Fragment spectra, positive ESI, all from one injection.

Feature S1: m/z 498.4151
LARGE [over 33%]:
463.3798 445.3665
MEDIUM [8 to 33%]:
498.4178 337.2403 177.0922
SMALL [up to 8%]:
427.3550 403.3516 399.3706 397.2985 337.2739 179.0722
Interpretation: Ion C29H56NO5+, likely [M+NH4]+ of C29H52O5; structure open. Retention time: 3.5 min.
Peak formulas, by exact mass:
- 498.4178 C29H56NO5+ (precursor)
- 463.3798 C29H51O4+ (H2O + NH3 lost)
- 445.3665 C29H49O3+ (2 H2O + NH3 lost)
- 337.2739 C21H37O3+ (C8H19NO2 lost)
- 177.0922 C11H13O2+

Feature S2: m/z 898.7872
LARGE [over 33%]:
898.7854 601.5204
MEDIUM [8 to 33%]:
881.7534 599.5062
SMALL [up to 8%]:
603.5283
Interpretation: Composition C57H104NO6+; not identified further. Likely class: Glycerolipids. Retention time: 3.6 min.
Peak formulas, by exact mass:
- 898.7854 C57H104NO6+ (precursor)
- 601.5204 C39H69O4+
- 599.5062 C39H67O4+

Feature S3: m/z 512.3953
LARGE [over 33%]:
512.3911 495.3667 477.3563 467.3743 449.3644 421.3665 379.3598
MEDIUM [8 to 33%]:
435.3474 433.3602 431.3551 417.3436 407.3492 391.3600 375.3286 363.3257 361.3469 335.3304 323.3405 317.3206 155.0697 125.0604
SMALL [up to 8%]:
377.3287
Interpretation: No annotation. Retention time: 3.9 min.

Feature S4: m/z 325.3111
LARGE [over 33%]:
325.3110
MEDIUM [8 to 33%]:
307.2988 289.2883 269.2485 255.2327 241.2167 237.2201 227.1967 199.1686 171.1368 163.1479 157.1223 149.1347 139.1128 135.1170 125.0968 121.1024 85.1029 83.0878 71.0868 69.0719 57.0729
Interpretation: Composition C21H41O2+; not identified further. Likely class: Fatty Acyls. Retention time: 4.0 min.
Peak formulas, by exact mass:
- 325.3110 C21H41O2+ (precursor)
- 307.2988 C21H39O+ (H2O lost)
- 289.2883 C21H37+ (2 H2O lost)
- 269.2485 C17H33O2+ (C4H8 lost)
- 255.2327 C16H31O2+ (C5H10 lost)
- 241.2167 C15H29O2+ (C6H12 lost)
- 199.1686 C12H23O2+ (C9H18 lost)
- 163.1479 C12H19+ (C9H22O2 lost)
- 157.1223 C9H17O2+ (C12H24 lost)
- 139.1128 C9H15O+ (C12H26O lost)
- 135.1170 C10H15+ (C11H26O2 lost)
- 125.0968 C8H13O+
- 121.1024 C9H13+

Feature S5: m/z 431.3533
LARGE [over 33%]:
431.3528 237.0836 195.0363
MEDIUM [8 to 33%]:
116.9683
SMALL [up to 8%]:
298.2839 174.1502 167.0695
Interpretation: No annotation. Retention time: 4.1 min.

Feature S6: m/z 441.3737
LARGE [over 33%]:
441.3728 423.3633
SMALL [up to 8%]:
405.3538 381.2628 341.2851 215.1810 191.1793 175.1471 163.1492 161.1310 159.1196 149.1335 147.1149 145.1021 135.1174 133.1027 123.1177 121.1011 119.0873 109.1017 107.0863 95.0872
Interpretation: Composition C30H49O2+; not identified further. Retention time: 4.3 min.
Peak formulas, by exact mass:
- 441.3728 C30H49O2+ (precursor)
- 423.3633 C30H47O+ (H2O lost)
- 405.3538 C30H45+ (2 H2O lost)
- 341.2851 C24H37O+ (C6H12O lost)
- 215.1810 C16H23+
- 191.1793 C14H23+
- 163.1492 C12H19+
- 149.1335 C11H17+
- 145.1021 C11H13+
- 135.1174 C10H15+
- 123.1177 C9H15+
- 121.1011 C9H13+
- 109.1017 C8H13+
- 107.0863 C8H11+

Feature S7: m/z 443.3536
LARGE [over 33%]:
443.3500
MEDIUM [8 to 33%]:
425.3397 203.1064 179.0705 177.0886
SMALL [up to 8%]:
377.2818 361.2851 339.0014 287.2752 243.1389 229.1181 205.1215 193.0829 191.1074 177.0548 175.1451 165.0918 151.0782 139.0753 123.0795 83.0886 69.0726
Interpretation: Composition C29H47O3+; not identified further. Retention time: 4.4 min.
Peak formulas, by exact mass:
- 443.3500 C29H47O3+ (precursor)
- 425.3397 C29H45O2+ (H2O lost)
- 287.2752 C21H35+ (C8H12O3 lost)
- 243.1389 C16H19O2+
- 205.1215 C13H17O2+
- 203.1064 C13H15O2+
- 191.1074 C12H15O2+
- 179.0705 C10H11O3+
- 177.0548 C10H9O3+
- 165.0918 C10H13O2+
- 139.0753 C8H11O2+
Ranked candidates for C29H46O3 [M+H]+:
- CC(C)=CCCC(C)=CCCC(C)=CCCC(C)(O)CCc1c(C)c(O)c(C)c(C)c1O (20%)
- CC(C)=CCCC(C)=CCCC(C)=CCCC(C)(O)CCc1c(C)c(C)c(O)c(O)c1C (3%)
- none of these (77%)

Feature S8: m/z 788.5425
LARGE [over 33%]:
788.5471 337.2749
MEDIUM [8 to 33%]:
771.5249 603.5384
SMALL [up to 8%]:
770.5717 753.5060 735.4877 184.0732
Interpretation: Ion C42H79NO10P+, likely [M+NH4]+ of C42H75O10P; structure open. Likely class: Glycerophospholipids. Retention time: 4.8 min.
Peak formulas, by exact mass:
- 788.5471 C42H79NO10P+ (precursor)
- 753.5060 C42H74O9P+ (H2O + NH3 lost)
- 603.5384 C39H71O4+ (C3H8NO6P lost)
- 337.2749 C21H37O3+
- 184.0732 C5H15NO4P+

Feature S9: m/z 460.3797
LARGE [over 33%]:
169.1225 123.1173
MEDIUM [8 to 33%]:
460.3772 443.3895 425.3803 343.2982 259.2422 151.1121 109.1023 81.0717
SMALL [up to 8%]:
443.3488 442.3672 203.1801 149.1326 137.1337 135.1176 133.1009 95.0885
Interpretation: Composition C29H50NO3+; not identified further. Retention time: 4.9 min.
Peak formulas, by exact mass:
- 460.3772 C29H50NO3+ (precursor)
- 442.3672 C29H48NO2+ (H2O lost)
- 343.2982 C24H39O+ (C5H11NO2 lost)
- 259.2422 C19H31+
- 203.1801 C15H23+
- 169.1225 C10H17O2+
- 151.1121 C10H15O+
- 149.1326 C11H17+
- 137.1337 C10H17+
- 135.1176 C10H15+
- 133.1009 C10H13+
- 123.1173 C9H15+
- 109.1023 C8H13+

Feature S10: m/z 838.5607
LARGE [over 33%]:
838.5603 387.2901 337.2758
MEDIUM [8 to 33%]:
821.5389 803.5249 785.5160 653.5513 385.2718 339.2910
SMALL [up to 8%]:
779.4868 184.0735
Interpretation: Composition C46H81NO10P+; not identified further. Retention time: 5.1 min.
Peak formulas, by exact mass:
- 838.5603 C46H81NO10P+ (precursor)
- 821.5389 C46H78O10P+ (NH3 lost)
- 803.5249 C46H76O9P+ (H2O + NH3 lost)
- 785.5160 C46H74O8P+ (2 H2O + NH3 lost)
- 779.4868 C43H72O10P+ (C3H9N lost)
- 387.2901 C25H39O3+
- 385.2718 C18H42O6P+
- 339.2910 C21H39O3+
- 337.2758 C21H37O3+
- 184.0735 C5H15NO4P+

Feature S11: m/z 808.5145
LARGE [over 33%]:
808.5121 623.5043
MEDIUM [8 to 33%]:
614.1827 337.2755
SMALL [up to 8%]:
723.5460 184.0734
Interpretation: Level 3: PS 38:6 | C44H74NO10P | [M+H]+. Only the total of carbons and double bonds is known. Retention time: 5.2 min.
Peak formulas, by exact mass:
- 808.5121 C44H75NO10P+ (precursor)
- 337.2755 C21H37O3+

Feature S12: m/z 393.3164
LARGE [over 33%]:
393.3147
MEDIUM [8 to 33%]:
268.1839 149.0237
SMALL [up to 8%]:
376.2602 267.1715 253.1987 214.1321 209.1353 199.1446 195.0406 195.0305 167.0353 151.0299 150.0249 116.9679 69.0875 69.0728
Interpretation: No annotation. Retention time: 5.2 min.

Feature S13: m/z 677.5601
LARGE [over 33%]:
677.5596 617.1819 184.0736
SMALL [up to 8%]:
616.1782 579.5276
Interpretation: Level 3: SM 32:0;O2 | C37H77N2O6P | [M+H]+. Retention time: 5.4 min.
Peak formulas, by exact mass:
- 677.5596 C37H78N2O6P+ (precursor)
- 579.5276 C32H72N2O4P+ (C5H6O2 lost)
- 184.0736 C5H15NO4P+

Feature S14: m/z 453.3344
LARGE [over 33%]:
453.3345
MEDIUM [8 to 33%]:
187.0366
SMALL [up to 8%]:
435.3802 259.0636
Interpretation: Composition C28H46NaO3+; not identified further. Another ion of the same compound would help confirm this. Retention time: 5.4 min.
Peak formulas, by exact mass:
- 453.3345 C28H46NaO3+ (precursor)
- 187.0366 C9H8NaO3+

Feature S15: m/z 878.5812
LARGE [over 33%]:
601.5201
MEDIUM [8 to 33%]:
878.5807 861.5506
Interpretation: [M+NH4]+ of PI 36:3, C45H81O13P (rule-based lipid annotation). Sum composition; the individual chains are not resolved. Retention time: 5.4 min.
Peak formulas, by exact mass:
- 878.5807 C45H85NO13P+ (precursor)
- 861.5506 C45H82O13P+ (NH3 lost)
- 601.5201 C39H69O4+

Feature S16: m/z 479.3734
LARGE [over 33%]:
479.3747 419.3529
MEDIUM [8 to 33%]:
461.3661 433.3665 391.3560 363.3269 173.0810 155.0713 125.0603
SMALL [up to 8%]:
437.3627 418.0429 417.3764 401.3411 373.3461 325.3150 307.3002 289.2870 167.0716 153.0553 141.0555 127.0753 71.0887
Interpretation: Composition C29H51O5+; not identified further. Retention time: 5.7 min.
Peak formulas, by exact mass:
- 479.3747 C29H51O5+ (precursor)
- 461.3661 C29H49O4+ (H2O lost)
- 437.3627 C27H49O4+ (C2H2O lost)
- 433.3665 C28H49O3+ (CH2O2 lost)
- 419.3529 C27H47O3+ (C2H4O2 lost)
- 417.3764 C28H49O2+ (CH2O3 lost)
- 401.3411 C27H45O2+ (C2H6O3 lost)
- 391.3560 C26H47O2+ (C3H4O3 lost)
- 373.3461 C26H45O+ (C3H6O4 lost)
- 363.3269 C24H43O2+ (C5H8O3 lost)
- 307.3002 C21H39O+ (C8H12O4 lost)
- 173.0810 C8H13O4+
- 167.0716 C9H11O3+
- 155.0713 C8H11O3+
- 153.0553 C8H9O3+
- 141.0555 C7H9O3+
- 127.0753 C7H11O2+
- 125.0603 C7H9O2+

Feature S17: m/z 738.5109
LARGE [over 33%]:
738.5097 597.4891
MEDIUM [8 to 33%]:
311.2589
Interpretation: Composition C41H73NO8P+; not identified further. Likely class: Glycerophospholipids. Retention time: 5.8 min.
Peak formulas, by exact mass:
- 738.5097 C41H73NO8P+ (precursor)
- 597.4891 C39H65O4+ (C2H8NO4P lost)
- 311.2589 C19H35O3+

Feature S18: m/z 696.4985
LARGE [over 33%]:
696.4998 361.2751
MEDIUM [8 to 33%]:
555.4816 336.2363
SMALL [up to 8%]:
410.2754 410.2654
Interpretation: Composition C39H71NO7P+; not identified further. Retention time: 6.0 min.
Peak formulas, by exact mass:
- 696.4998 C39H71NO7P+ (precursor)
- 555.4816 C37H63O3+ (C2H8NO4P lost)
- 410.2654 C19H41NO6P+
- 361.2751 C23H37O3+

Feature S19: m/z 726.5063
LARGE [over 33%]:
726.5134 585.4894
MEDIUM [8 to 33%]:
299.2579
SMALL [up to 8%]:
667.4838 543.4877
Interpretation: [M+H]+ of PE 35:4, C40H72NO8P (rule-based lipid annotation). Sum composition; the individual chains are not resolved. Retention time: 6.0 min.
Peak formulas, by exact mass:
- 726.5134 C40H73NO8P+ (precursor)
- 585.4894 C38H65O4+ (C2H8NO4P lost)
- 299.2579 C18H35O3+

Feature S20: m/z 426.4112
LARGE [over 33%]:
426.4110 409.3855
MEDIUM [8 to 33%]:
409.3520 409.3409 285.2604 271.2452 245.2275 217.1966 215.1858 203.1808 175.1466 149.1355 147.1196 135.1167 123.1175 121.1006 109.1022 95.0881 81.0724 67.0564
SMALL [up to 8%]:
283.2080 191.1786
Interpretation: Composition C30H52N+; not identified further. Retention time: 6.1 min.
Peak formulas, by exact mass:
- 426.4110 C30H52N+ (precursor)
- 409.3855 C30H49+ (NH3 lost)
- 245.2275 C18H29+ (C12H23N lost)
- 217.1966 C16H25+
- 203.1808 C15H23+
- 191.1786 C14H23+
- 135.1167 C10H15+
- 123.1175 C9H15+
- 121.1006 C9H13+
- 109.1022 C8H13+

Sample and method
Species named by the depositors: Homo sapiens/Rattus norvegicus
Method: QTOF positive mode
Data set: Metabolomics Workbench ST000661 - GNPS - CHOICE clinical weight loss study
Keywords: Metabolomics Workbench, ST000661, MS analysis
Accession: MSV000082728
